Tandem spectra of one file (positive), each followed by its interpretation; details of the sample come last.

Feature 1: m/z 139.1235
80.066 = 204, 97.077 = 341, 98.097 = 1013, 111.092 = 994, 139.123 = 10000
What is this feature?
The ion is C8H15N2+. Confidence 1.00. RT 0.0 min. Collision energy 30.
Peak formulas, by exact mass: 97.077 = C5H9N2+ (loss of C3H6) | 98.097 = C6H12N+ (loss of C2H3N) | 111.092 = C6H11N2+ (loss of C2H4) | 139.123 = C8H15N2+ (precursor)

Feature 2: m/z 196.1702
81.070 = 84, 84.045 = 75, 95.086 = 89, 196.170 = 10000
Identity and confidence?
The ion is C12H22NO+. Confidence 1.00. RT 0.0 min. Collision energy 30.
Peak formulas, by exact mass: 81.070 = C6H9+ | 84.045 = C4H6NO+ | 95.086 = C7H11+ | 196.170 = C12H22NO+ (precursor)

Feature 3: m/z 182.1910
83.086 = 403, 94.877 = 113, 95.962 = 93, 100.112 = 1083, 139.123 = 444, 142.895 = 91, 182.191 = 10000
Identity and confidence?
The ion is C12H24N+. Confidence 1.00. RT 0.0 min. Collision energy 30.
Peak formulas, by exact mass: 83.086 = C6H11+ (loss of C6H13N) | 100.112 = C6H14N+ (loss of C6H10) | 182.191 = C12H24N+ (precursor)

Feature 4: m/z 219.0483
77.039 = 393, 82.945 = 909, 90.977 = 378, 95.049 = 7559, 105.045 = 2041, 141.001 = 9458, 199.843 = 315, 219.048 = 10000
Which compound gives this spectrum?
The ion is C12H11O2S+. Confidence 1.00. RT 0.0 min. Collision energy 30.
Peak formulas, by exact mass: 77.039 = C6H5+ | 95.049 = C6H7O+ | 141.001 = C6H5O2S+ (loss of C6H6) | 219.048 = C12H11O2S+ (precursor)

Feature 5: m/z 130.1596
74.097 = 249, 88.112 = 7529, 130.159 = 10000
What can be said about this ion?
The ion is C8H20N+. Confidence 1.00. RT 0.0 min. Collision energy 30.
Peak formulas, by exact mass: 88.112 = C5H14N+ (loss of C3H6) | 130.159 = C8H20N+ (precursor)

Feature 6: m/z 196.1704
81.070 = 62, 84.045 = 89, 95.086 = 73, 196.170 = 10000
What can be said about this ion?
The ion is C12H22NO+. Confidence 1.00. RT 0.0 min. Collision energy 30.
Peak formulas, by exact mass: 81.070 = C6H9+ | 84.045 = C4H6NO+ | 95.086 = C7H11+ | 196.170 = C12H22NO+ (precursor)

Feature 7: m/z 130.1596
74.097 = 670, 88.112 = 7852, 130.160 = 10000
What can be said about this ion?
The ion is C8H20N+. Likely class: Organonitrogen compounds. Confidence 1.00. RT 0.1 min. Collision energy 30.
Peak formulas, by exact mass: 74.097 = C4H12N+ (loss of C4H8) | 88.112 = C5H14N+ (loss of C3H6) | 130.160 = C8H20N+ (precursor)

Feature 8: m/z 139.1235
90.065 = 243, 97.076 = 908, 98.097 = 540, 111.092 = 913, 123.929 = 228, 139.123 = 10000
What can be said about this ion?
The ion is C8H15N2+. Confidence 0.99. RT 0.1 min. Collision energy 30.
Peak formulas, by exact mass: 97.076 = C5H9N2+ (loss of C3H6) | 98.097 = C6H12N+ (loss of C2H3N) | 111.092 = C6H11N2+ (loss of C2H4) | 139.123 = C8H15N2+ (precursor)

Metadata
Organism or sample type: Homo sapiens
MS platform: Thermo Q Exactive Plus Orbitrap
Method: CSH, positive mode
Material: jejunum lumen supernatant
Time: time point 15
Run details: factor: Time point 15
Data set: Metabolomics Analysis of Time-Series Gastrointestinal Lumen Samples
